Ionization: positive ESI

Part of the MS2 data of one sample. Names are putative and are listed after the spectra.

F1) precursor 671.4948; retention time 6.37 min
(85.100, 0.07) C6H13+, (87.043, 0.09) C4H7O2+, (89.059, 0.55) C4H9O2+, (99.117, 0.11) C7H15+, (113.131, 0.04), (117.091, 0.09) C6H13O2+, (133.086, 0.60) C6H13O3+, (134.089, 0.06), (135.102, 0.04), (141.161, 0.06), (169.195, 0.08) C12H25+, (177.112, 0.46) C8H17O4+, (178.115, 0.04), (213.223, 0.13), (221.140, 0.20), (257.246, 0.28) C16H33O2+, (258.252, 0.05), (265.165, 0.12) C12H25O6+, (283.174, 0.06) C12H27O7+, (301.273, 0.14) C18H37O3+, (302.280, 0.05), (309.190, 0.07) C14H29O7+, (353.217, 0.08) C16H33O8+, (397.243, 0.06) C18H37O9+, (415.257, 0.05), (473.299, 0.04), (503.307, 0.15) C22H47O12+, (671.495, 1.00) precursor
F2) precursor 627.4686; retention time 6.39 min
(85.101, 0.11) C6H13+, (87.043, 0.06) C4H7O2+, (89.059, 0.59) C4H9O2+, (90.062, 0.05), (99.115, 0.04), (113.131, 0.05) C8H17+, (117.090, 0.09) C6H13O2+, (133.086, 0.69) C6H13O3+, (134.089, 0.05), (161.116, 0.06) C8H17O3+, (169.195, 0.12) C12H25+, (177.113, 0.49) C8H17O4+, (213.222, 0.13) C14H29O+, (221.139, 0.20) C10H21O5+, (257.248, 0.32) C16H33O2+, (258.251, 0.06), (265.163, 0.06) C12H25O6+, (301.273, 0.26) C18H37O3+, (302.279, 0.05), (309.190, 0.07) C14H29O7+, (327.202, 0.06) C14H31O8+, (353.214, 0.06), (371.230, 0.08), (459.283, 0.16), (460.283, 0.05), (545.399, 0.05), (624.034, 0.07), (627.468, 1.00) precursor
F3) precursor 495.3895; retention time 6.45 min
(85.100, 0.17) C6H13+, (89.059, 0.92) C4H9O2+, (90.062, 0.05), (99.116, 0.10) C7H15+, (107.069, 0.04), (113.131, 0.07), (117.092, 0.10) C6H13O2+, (133.086, 1.00) C6H13O3+, (134.089, 0.09), (169.196, 0.16), (177.113, 0.55) C8H17O4+, (178.113, 0.07), (213.221, 0.18) C14H29O+, (221.137, 0.19), (239.149, 0.07) C10H23O6+, (257.247, 0.32) C16H33O2+, (258.251, 0.06), (283.176, 0.07) C12H27O7+, (301.273, 0.17) C18H37O3+, (327.202, 0.42) C14H31O8+, (328.204, 0.06), (407.333, 0.05), (451.362, 0.07) C24H51O7+, (495.389, 0.97) precursor
F4) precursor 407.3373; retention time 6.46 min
(85.100, 0.20) C6H13+, (89.059, 0.85), (99.117, 0.10) C7H15+, (113.133, 0.05) C8H17+, (117.091, 0.04) C6H13O2+, (133.086, 0.87), (151.096, 0.08) C6H15O4+, (169.197, 0.06), (177.112, 0.28), (195.122, 0.06) C8H19O5+, (213.220, 0.07), (221.139, 0.06), (239.149, 0.54) C10H23O6+, (240.154, 0.04), (257.249, 0.17), (301.275, 0.08), (407.337, 1.00) precursor
F5) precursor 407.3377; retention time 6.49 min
(85.100, 0.15) C6H13+, (89.059, 0.84), (97.100, 0.05) C7H13+, (99.117, 0.05) C7H15+, (113.133, 0.05) C8H17+, (127.148, 0.05) C9H19+, (133.086, 0.74), (134.092, 0.05), (151.098, 0.05), (169.196, 0.11), (177.112, 0.26), (213.220, 0.08), (221.140, 0.04), (239.149, 0.60) C10H23O6+, (240.151, 0.05), (257.247, 0.11), (301.273, 0.05), (363.312, 0.05), (407.337, 1.00) precursor
F6) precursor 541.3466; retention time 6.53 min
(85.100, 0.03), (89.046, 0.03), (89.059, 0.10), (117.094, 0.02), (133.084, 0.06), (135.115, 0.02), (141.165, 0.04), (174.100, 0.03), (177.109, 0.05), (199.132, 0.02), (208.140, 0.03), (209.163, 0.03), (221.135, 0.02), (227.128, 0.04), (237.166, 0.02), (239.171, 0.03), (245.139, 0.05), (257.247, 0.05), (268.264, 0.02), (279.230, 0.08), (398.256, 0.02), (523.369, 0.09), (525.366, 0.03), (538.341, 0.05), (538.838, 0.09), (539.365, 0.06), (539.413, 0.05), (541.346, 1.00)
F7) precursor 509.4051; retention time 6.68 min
(85.100, 1.00) C6H13+, (86.106, 0.09), (89.059, 0.52), (97.104, 0.09), (99.117, 0.16) C7H15+, (101.096, 0.16) C6H13O+, (117.091, 0.81) C6H13O2+, (133.087, 0.30), (141.165, 0.90) C10H21+, (142.168, 0.10), (175.133, 0.12) C9H19O3+, (176.103, 0.08), (177.113, 0.29), (195.122, 0.46) C8H19O5+, (199.207, 0.73), (213.183, 0.09), (235.149, 0.14), (253.164, 0.23) C11H25O6+, (257.247, 0.26) C16H33O2+, (258.245, 0.08), (311.206, 0.22) C14H31O7+, (327.200, 0.17) C14H31O8+, (351.242, 0.19), (369.247, 0.18) C17H37O8+, (389.258, 0.10), (507.287, 0.08), (507.341, 0.15), (509.406, 0.24) precursor
F8) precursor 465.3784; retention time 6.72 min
(85.101, 0.52) C6H13+, (89.058, 0.14), (99.116, 0.19) C7H15+, (101.096, 0.11) C6H13O+, (103.075, 0.08) C5H11O2+, (105.092, 0.06), (117.090, 0.62) C6H13O2+, (123.116, 0.07) C9H15+, (133.085, 0.23), (139.149, 0.07), (141.164, 1.00) C10H21+, (142.168, 0.11), (151.091, 0.06), (175.137, 0.05), (177.112, 0.06), (191.128, 0.11) C9H19O4+, (199.206, 0.28) C13H27O+, (200.209, 0.08), (209.138, 0.09) C9H21O5+, (249.169, 0.07) C12H25O5+, (257.250, 0.22), (283.171, 0.12), (307.219, 0.05), (325.220, 0.05), (431.309, 0.05), (445.334, 0.07), (463.304, 0.24), (465.377, 0.10) precursor
F9) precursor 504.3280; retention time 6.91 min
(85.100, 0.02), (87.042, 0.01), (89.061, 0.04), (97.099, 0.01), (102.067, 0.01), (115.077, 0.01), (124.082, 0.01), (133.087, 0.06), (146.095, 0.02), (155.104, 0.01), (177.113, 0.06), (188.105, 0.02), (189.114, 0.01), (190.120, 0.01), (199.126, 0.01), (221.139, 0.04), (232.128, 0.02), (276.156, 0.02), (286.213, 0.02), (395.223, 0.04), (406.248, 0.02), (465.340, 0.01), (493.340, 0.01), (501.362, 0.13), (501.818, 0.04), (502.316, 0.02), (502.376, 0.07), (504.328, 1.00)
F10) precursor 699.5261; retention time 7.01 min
(83.085, 0.05) C6H11+, (85.102, 0.14) C6H13+, (87.042, 0.04), (89.059, 0.61) C4H9O2+, (90.064, 0.04), (113.132, 0.11) C8H17+, (117.090, 0.15) C6H13O2+, (133.085, 0.62) C6H13O3+, (134.087, 0.05), (155.178, 0.05), (161.117, 0.09) C8H17O3+, (177.112, 0.35) C8H17O4+, (197.225, 0.11), (213.113, 0.04) C11H17O4+, (221.137, 0.14), (265.166, 0.10), (285.279, 0.23) C18H37O2+, (286.280, 0.06), (309.189, 0.12) C14H29O7+, (329.305, 0.18) C20H41O3+, (330.324, 0.05), (353.220, 0.08), (397.248, 0.05), (503.309, 0.14), (655.482, 0.05), (656.506, 0.05), (697.443, 0.05), (699.525, 1.00) precursor
F11) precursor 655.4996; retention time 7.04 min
(85.101, 0.08) C6H13+, (89.059, 0.55) C4H9O2+, (99.118, 0.06), (107.073, 0.05), (113.132, 0.10) C8H17+, (117.090, 0.11) C6H13O2+, (127.148, 0.06) C9H19+, (131.070, 0.10) C6H11O3+, (133.085, 0.64) C6H13O3+, (161.114, 0.12), (175.098, 0.06), (177.112, 0.48) C8H17O4+, (178.118, 0.05), (184.075, 0.07), (197.223, 0.07), (221.139, 0.12) C10H21O5+, (241.259, 0.07), (265.162, 0.06), (285.279, 0.25) C18H37O2+, (286.282, 0.08), (309.188, 0.06), (329.307, 0.23), (353.214, 0.06), (354.217, 0.06), (459.272, 0.15), (611.470, 0.06) C32H67O10+, (652.426, 0.09), (655.498, 1.00) precursor
F12) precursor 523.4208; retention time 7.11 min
(83.086, 0.05) C6H11+, (85.102, 0.12) C6H13+, (87.045, 0.09) C4H7O2+, (89.059, 1.00), (90.063, 0.07), (99.115, 0.07), (113.132, 0.09) C8H17+, (133.085, 0.86), (134.089, 0.10), (161.116, 0.04) C8H17O3+, (177.112, 0.46), (178.116, 0.08), (197.227, 0.13) C14H29+, (221.138, 0.13), (239.151, 0.06), (241.253, 0.14) C16H33O+, (265.163, 0.06) C12H25O6+, (283.174, 0.06) C12H27O7+, (285.279, 0.27) C18H37O2+, (309.191, 0.05) C14H29O7+, (327.201, 0.43) C14H31O8+, (328.205, 0.10), (329.305, 0.14) C20H41O3+, (330.309, 0.06), (391.345, 0.07), (435.368, 0.05) C24H51O6+, (479.395, 0.07) C26H55O7+, (523.421, 0.98) precursor
F13) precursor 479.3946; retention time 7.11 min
(83.085, 0.07) C6H11+, (85.102, 0.11) C6H13+, (89.059, 0.91), (97.101, 0.08) C7H13+, (99.116, 0.05) C7H15+, (111.115, 0.05), (113.130, 0.08), (117.090, 0.05), (127.147, 0.06) C9H19+, (133.085, 0.84), (155.183, 0.04), (177.112, 0.52), (195.124, 0.04), (197.227, 0.10) C14H29+, (221.137, 0.11), (239.150, 0.05), (241.251, 0.08) C16H33O+, (283.176, 0.48) C12H27O7+, (284.178, 0.11), (285.280, 0.26) C18H37O2+, (286.283, 0.05), (329.308, 0.10), (391.348, 0.04), (435.371, 0.06), (477.339, 0.09), (479.394, 1.00) precursor
F14) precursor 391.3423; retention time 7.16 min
(83.086, 0.05) C6H11+, (85.100, 0.32) C6H13+, (86.105, 0.03), (89.059, 0.77), (97.102, 0.08), (99.116, 0.08) C7H15+, (101.096, 0.06) C6H13O+, (107.069, 0.07), (113.131, 0.04), (117.090, 0.14) C6H13O2+, (133.085, 0.41), (141.164, 0.25) C10H21+, (151.096, 0.03) C6H15O4+, (175.131, 0.03), (177.110, 0.15), (195.122, 0.67) C8H19O5+, (196.129, 0.04), (197.227, 0.04), (199.207, 0.05), (241.252, 0.04), (251.187, 0.04), (285.279, 0.08) C18H37O2+, (347.316, 0.04), (391.342, 1.00) precursor
F15) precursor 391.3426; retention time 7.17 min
(83.085, 0.04) C6H11+, (85.100, 0.18) C6H13+, (89.059, 0.59), (97.101, 0.04) C7H13+, (99.117, 0.06) C7H15+, (107.070, 0.10) C4H11O3+, (111.115, 0.03), (113.133, 0.06) C8H17+, (117.090, 0.16) C6H13O2+, (127.151, 0.04), (133.086, 0.50), (134.092, 0.05), (139.148, 0.03) C10H19+, (141.163, 0.22) C10H21+, (142.168, 0.04), (151.097, 0.11), (177.112, 0.27), (195.122, 0.59) C8H19O5+, (196.124, 0.05), (197.228, 0.04), (199.207, 0.04), (241.250, 0.03), (251.187, 0.04), (285.281, 0.04), (347.309, 0.03), (391.343, 1.00) precursor
F16) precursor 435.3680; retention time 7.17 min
(83.086, 0.07) C6H11+, (85.100, 0.12), (89.059, 0.83), (99.114, 0.03), (111.116, 0.04) C8H15+, (113.133, 0.07) C8H17+, (125.131, 0.05), (127.151, 0.05), (133.086, 0.51), (141.160, 0.04), (151.097, 0.04), (177.115, 0.18), (178.117, 0.05), (195.117, 0.07), (197.228, 0.08), (198.231, 0.04), (221.140, 0.04), (239.148, 0.69) C10H23O6+, (241.151, 0.04), (241.251, 0.09) C16H33O+, (285.282, 0.14), (391.344, 0.08), (415.362, 0.07), (435.366, 1.00) precursor
F17) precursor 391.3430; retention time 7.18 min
(85.100, 0.12) C6H13+, (89.060, 0.65), (90.062, 0.03), (97.102, 0.04) C7H13+, (99.085, 0.03), (99.116, 0.10) C7H15+, (107.070, 0.12) C4H11O3+, (111.117, 0.04) C8H15+, (113.132, 0.06) C8H17+, (117.093, 0.04), (125.131, 0.03), (127.147, 0.07) C9H19+, (133.086, 0.45), (134.085, 0.03), (141.163, 0.12) C10H21+, (151.097, 0.05) C6H15O4+, (177.112, 0.16), (181.194, 0.03), (195.123, 0.66) C8H19O5+, (196.128, 0.07), (197.226, 0.07) C14H29+, (199.208, 0.04), (257.255, 0.04), (285.281, 0.06), (303.290, 0.03), (347.317, 0.07), (391.342, 1.00) precursor
F18) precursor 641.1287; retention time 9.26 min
(81.030, 0.16), (87.045, 0.49) C4H7O2+, (99.080, 0.44) C6H11O+, (101.094, 0.26), (108.087, 0.69), (115.075, 0.64) C6H11O2+, (117.090, 1.00) C6H13O2+, (137.106, 0.73) C8H13N2+, (157.123, 0.23) C9H17O2+, (159.137, 0.19) C9H19O2+, (166.126, 0.50), (175.132, 0.83) C9H19O3+, (185.121, 0.20) C5H15F2N4O+, (186.120, 0.19), (233.176, 0.32) C13H21N4+, (234.178, 0.35) C11H22F2N3+, (247.831, 0.36), (305.867, 0.15), (306.204, 0.23), (349.269, 0.15), (387.233, 0.18), (409.266, 0.21), (445.274, 0.19), (447.300, 0.15), (495.324, 0.20), (638.081, 0.14), (638.761, 0.18), (639.462, 0.23)

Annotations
F1 (671.4948): Ion C34H71O12+, likely [M+H]+ of C34H70O12; structure open. Likely class: Organooxygen compounds.
Ranked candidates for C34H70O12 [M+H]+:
  CCCCCCCCCCCCOCCOCCOCCOCCOCCOCCOCCOCCOCCOCCOCCO (0.45)
  other (0.55)
F2 (627.4686): Ion C32H67O11+, likely [M+H]+ of C32H66O11; structure open. Likely class: Organooxygen compounds.
Ranked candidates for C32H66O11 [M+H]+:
  CCCCCCCCCCCCOCCOCCOCCOCCOCCOCCOCCOCCOCCOCCO (0.46)
  other (0.54)
F3 (495.3895): Ion C26H55O8+, likely [M+H]+ of C26H54O8; structure open.
Ranked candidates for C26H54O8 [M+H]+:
  Dodecylheptaglycol, CCCCCCCCCCCCOCCOCCOCCOCCOCCOCCOCCO (0.48)
  other (0.52)
F4 (407.3373): Level 2: Laureth-5 | C22H46O6 | [M+H]+ | C(CCCCCC)CCCCCOCCOCCOCCOCCOCCO The spectrum does not place double bonds or branches. Belongs to Organooxygen compounds.
F5 (407.3377): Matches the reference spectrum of Laureth-5. Formula C22H46O6, ion [M+H]+, structure CCCCCCCCCCCCOCCOCCOCCOCCOCCO. The spectrum does not place double bonds or branches.
F6 (541.3466): No confident match or formula.
F7 (509.4051): Ion C27H57O8+, likely [M+H]+ of C27H56O8; structure open. Likely class: Organooxygen compounds.
Ranked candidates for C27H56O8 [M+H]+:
  CCCCCCCCCCOCC(C)OCC(C)OCC(C)OCCOCCOCCOCCO (in silico) (0.19)
  other (0.81)
F8 (465.3784): Ion C25H53O7+, likely [M+H]+ of C25H52O7; structure open. Likely class: Organooxygen compounds.
Ranked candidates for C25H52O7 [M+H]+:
  CCCCCCCCCCOCC(C)OCC(C)OCC(C)OCCOCCOCCO (in silico) (0.14)
  other (0.86)
F9 (504.3280): No confident match or formula.
F10 (699.5261): Ion C36H75O12+, likely [M+H]+ of C36H74O12; structure open.
Ranked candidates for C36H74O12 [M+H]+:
  CCCCCCCCCCCCCCOCCOCCOCCOCCOCCOCCOCCOCCOCCOCCOCCO (0.47)
  other (0.53)
F11 (655.4996): Ion C34H71O11+, likely [M+H]+ of C34H70O11; structure open. Likely class: Organooxygen compounds.
Ranked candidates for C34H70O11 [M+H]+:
  CCCCCCCCCCCCCCOCCOCCOCCOCCOCCOCCOCCOCCOCCOCCO (0.47)
  other (0.53)
F12 (523.4208): Ion C28H59O8+, likely [M+H]+ of C28H58O8; structure open. Likely class: Organooxygen compounds.
Ranked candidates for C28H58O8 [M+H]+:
  CCCCCCCCCCCCCCOCCOCCOCCOCCOCCOCCOCCO (0.45)
  other (0.55)
F13 (479.3946): Ion C26H55O7+, likely [M+H]+ of C26H54O7; structure open.
Ranked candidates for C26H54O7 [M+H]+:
  3,6,9,12,15,18-Hexaoxadotriacontan-1-ol, CCCCCCCCCCCCCCOCCOCCOCCOCCOCCOCCO (0.47)
  other (0.53)
F14 (391.3423): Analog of 3,6,9,12-Tetraoxatetracosan-1-ol (CCCCCCCCCCCCOCCOCCOCCOCCO); mass difference +28.0313, +C2H4. So [M+H]+ of C22H46O5. The scaffold is a hypothesis.
F15 (391.3426): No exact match. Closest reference: 3,6,9,12-Tetraoxatetracosan-1-ol, CCCCCCCCCCCCOCCOCCOCCOCCO ([M+H]+ 363.3105), shifted by +28.0313 (+C2H4). Likely C22H46O5, observed as [M+H]+. Treat the relationship as a lead only.
F16 (435.3680): Ion C24H51O6+, likely [M+H]+ of C24H50O6; structure open.
Ranked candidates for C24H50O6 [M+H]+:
  CCCCCCCCCCCCCCOCCOCCOCCOCCOCCO (0.47)
  other (0.53)
F17 (391.3430): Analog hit: 3,6,9,12-Tetraoxatetracosan-1-ol | CCCCCCCCCCCCOCCOCCOCCOCCO | [M+H]+ | delta +28.0313 | +C2H4. Ion C22H47O5+, neutral C22H46O5. The link is tentative.
F18 (641.1287): C24H28BrF2N8O6+ fits the precursor and fragments; [M+H]+ of C24H27BrF2N8O6. Structure not assigned.
